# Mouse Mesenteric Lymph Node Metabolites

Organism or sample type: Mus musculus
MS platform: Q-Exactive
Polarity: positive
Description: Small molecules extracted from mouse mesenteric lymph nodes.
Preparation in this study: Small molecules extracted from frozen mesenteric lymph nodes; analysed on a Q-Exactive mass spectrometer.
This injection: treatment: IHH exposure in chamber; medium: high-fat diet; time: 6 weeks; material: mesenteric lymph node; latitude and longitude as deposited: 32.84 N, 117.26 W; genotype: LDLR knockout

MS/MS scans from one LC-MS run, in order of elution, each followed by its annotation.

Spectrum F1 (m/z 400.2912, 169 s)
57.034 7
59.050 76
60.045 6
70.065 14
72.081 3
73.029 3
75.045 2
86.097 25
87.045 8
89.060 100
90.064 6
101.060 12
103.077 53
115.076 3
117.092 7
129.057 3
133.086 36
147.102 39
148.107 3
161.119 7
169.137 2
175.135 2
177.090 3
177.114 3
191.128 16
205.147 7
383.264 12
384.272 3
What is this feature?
Composition C18H42NO8+; not identified further. Likely class: Organooxygen compounds.
Peak formulas, by exact mass: 383.264 C18H39O8+ loss of NH3 | 191.128 C9H19O4+ | 147.102 C7H15O3+ | 133.086 C6H13O3+ | 103.077 C5H11O2+ | 101.060 C5H9O2+ | 89.060 C4H9O2+ | 87.045 C4H7O2+ | 59.050 C3H7O+ | 57.034 C3H5O+

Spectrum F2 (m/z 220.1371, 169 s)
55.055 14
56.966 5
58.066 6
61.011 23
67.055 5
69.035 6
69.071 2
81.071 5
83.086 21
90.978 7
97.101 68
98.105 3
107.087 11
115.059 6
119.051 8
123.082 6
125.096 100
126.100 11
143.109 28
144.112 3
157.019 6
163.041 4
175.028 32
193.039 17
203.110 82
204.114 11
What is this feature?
Composition C10H22NO2S+; not identified further. Likely class: Lactones.
Peak formulas, by exact mass: 203.110 C10H19O2S+ loss of NH3 | 125.096 C8H13O+ loss of C2H9NOS | 107.087 C8H11+ | 97.101 C7H13+ | 83.086 C6H11+ | 81.071 C6H9+ | 69.035 C4H5O+ | 67.055 C5H7+ | 61.011 C2H5S+ | 58.066 C3H8N+ | 55.055 C4H7+

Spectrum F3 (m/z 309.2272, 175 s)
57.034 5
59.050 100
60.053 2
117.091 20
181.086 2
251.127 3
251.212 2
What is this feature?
Ion C15H33O6+, likely [M+H]+ of C15H32O6; structure open. Likely class: Organooxygen compounds.
Peak formulas, by exact mass: 117.091 C6H13O2+ | 59.050 C3H7O+ | 57.034 C3H5O+
Chance of each structure for C15H32O6 [M+H]+: PPG (5), CC(O)COC(C)COC(C)COC(C)COC(C)CO: 0.28 | CC(O)COCC(C)OC(C)COCC(C)OC(C)CO: 0.08 | CC(O)COC(C)COCC(C)OCC(C)OCC(C)O: 0.04 | OCCCOCCCOCCCOCCCOCCCO: 0.03 | other: 0.57

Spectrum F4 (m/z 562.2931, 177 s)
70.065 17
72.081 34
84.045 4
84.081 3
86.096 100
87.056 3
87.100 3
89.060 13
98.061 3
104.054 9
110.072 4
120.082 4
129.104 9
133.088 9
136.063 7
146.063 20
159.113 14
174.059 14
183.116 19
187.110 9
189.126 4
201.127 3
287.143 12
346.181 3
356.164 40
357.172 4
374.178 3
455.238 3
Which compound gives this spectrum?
Ion C24H44N5O8S+, likely [M+H]+ of C24H43N5O8S; structure open. Likely class: Carboxylic acids and derivatives.
Peak formulas, by exact mass: 356.164 C16H26N3O4S+ | 183.116 C14H15+ | 174.059 C7H12NO2S+ | 159.113 C7H15N2O2+ | 146.063 C6H12NOS+ | 136.063 C5H6N5+ | 104.054 C4H10NS+ | 89.060 C4H9O2+ | 86.096 C5H12N+ | 84.045 C4H6NO+ | 72.081 C4H10N+ | 70.065 C4H8N+
Chance of each structure for C24H43N5O8S [M+H]+: CSCCC(NC(C)=O)C(=O)NC(CC(C)C)C(=O)NC(CO)C(=O)NC(C(=O)NC(C)C(=O)O)C(C)C (in silico): 0.16 | other: 0.84

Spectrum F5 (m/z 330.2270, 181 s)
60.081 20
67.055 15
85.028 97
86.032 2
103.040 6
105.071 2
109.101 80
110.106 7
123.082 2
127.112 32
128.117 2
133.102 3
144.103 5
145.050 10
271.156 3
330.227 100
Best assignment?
Fragments are those of a acylcarnitine. Mass fits CAR 10:1;O, C17H31NO5, as [M+H]+.
Peak formulas, by exact mass: 330.227 C17H32NO5+ precursor | 145.050 C6H9O4+ | 144.103 C7H14NO2+ | 127.112 C8H15O+ | 109.101 C8H13+ | 103.040 C4H7O3+ | 85.028 C4H5O2+ | 67.055 C5H7+ | 60.081 C3H10N+

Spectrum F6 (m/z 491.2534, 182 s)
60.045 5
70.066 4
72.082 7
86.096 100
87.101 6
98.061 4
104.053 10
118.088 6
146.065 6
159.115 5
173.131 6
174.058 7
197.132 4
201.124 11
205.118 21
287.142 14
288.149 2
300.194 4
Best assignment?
Ion C21H39N4O7S+, likely [M+H]+ of C21H38N4O7S; structure open.
Peak formulas, by exact mass: 287.142 C13H23N2O3S+ | 205.118 C8H17N2O4+ | 201.124 C9H17N2O3+ | 197.132 C15H17+ | 174.058 C7H12NO2S+ | 118.088 C5H12NO2+ | 104.053 C4H10NS+ | 98.061 C5H8NO+ | 86.096 C5H12N+ | 72.082 C4H10N+ | 70.066 C4H8N+ | 60.045 C2H6NO+
Chance of each structure for C21H38N4O7S [M+H]+: CSCCC(NC(C)=O)C(=O)NC(CC(C)C)C(=O)NC(CO)C(=O)NC(C(=O)O)C(C)C (in silico): 0.17 | other: 0.83

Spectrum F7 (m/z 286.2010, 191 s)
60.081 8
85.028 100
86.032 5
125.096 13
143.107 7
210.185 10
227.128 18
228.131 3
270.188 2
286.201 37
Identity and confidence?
Composition C15H28NO4+; not identified further. Likely class: Fatty Acyls.
Peak formulas, by exact mass: 286.201 C15H28NO4+ precursor | 227.128 C12H19O4+ loss of C3H9N | 210.185 C13H24NO+ loss of C2H4O3 | 143.107 C8H15O2+ | 125.096 C8H13O+ | 85.028 C4H5O2+ | 60.081 C3H10N+

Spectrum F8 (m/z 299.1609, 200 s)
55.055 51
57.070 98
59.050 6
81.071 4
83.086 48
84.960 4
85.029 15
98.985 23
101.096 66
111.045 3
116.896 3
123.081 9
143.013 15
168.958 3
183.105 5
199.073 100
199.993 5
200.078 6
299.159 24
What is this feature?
[M+H]+, C12H27O6P, P(=O)(O)(OCCOCCCC)OCCOCCCC, Bis(2-butoxyethyl) hydrogen phosphate [level 2].
Peak formulas, by exact mass: 299.159 C12H28O6P+ precursor | 199.073 C6H16O5P+ (piece *OP(=O)(O)OCCOCCCC) | 101.096 C6H13O+ (piece *CCOCCCC) | 98.985 H4O4P+ | 83.086 C6H11+ | 59.050 C3H7O+ | 57.070 C4H9+ (piece *CCCC) | 55.055 C4H7+

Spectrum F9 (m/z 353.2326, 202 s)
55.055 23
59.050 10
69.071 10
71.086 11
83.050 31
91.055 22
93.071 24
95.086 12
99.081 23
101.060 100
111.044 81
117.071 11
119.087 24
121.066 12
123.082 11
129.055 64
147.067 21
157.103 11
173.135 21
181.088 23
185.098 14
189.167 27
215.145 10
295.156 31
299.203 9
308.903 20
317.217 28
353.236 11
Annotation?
Composition C20H33O5+; not identified further.
Peak formulas, by exact mass: 353.236 C20H33O5+ precursor | 299.203 C20H27O2+ loss of 3 H2O | 295.156 C16H23O5+ loss of C4H10 | 185.098 C13H13O+ | 129.055 C6H9O3+ | 123.082 C8H11O+ | 121.066 C8H9O+ | 117.071 C9H9+ | 111.044 C6H7O2+ | 101.060 C5H9O2+ | 99.081 C6H11O+ | 95.086 C7H11+ | 93.071 C7H9+ | 91.055 C7H7+ | 83.050 C5H7O+ | 71.086 C5H11+ | 69.071 C5H9+ | 59.050 C3H7O+ | 55.055 C4H7+

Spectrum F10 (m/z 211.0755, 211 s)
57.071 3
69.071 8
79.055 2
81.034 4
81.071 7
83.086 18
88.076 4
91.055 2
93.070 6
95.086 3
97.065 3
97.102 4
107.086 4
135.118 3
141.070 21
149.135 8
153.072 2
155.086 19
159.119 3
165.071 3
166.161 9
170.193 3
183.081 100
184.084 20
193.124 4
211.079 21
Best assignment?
Tentative composition C14H11O2+.
Peak formulas, by exact mass: 183.081 C13H11O+ loss of CO | 155.086 C12H11+ loss of C2O2 | 141.070 C11H9+ loss of C3H2O2 | 81.034 C5H5O+

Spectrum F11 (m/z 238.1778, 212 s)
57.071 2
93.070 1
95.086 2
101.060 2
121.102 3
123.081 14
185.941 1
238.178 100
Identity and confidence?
Composition C12H25NNaO2+; not identified further. Another ion of the same compound would help confirm this.
Peak formulas, by exact mass: 238.178 C12H25NNaO2+ precursor | 123.081 C8H11O+ | 121.102 C9H13+ | 101.060 C5H9O2+ | 95.086 C7H11+ | 93.070 C7H9+ | 57.071 C4H9+

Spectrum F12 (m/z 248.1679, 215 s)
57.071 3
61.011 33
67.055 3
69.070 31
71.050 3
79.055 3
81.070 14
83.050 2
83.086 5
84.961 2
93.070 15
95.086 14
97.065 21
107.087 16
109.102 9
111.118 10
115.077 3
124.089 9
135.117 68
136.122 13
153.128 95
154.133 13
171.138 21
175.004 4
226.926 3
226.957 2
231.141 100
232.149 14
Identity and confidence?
Composition C12H26NO2S+; not identified further.
Peak formulas, by exact mass: 231.141 C12H23O2S+ loss of NH3 | 171.138 C10H19O2+ loss of C2H7NS | 153.128 C10H17O+ loss of C2H9NOS | 135.117 C10H15+ | 109.102 C8H13+ | 107.087 C8H11+ | 97.065 C6H9O+ | 95.086 C7H11+ | 93.070 C7H9+ | 83.086 C6H11+ | 81.070 C6H9+ | 69.070 C5H9+ | 61.011 C2H5S+
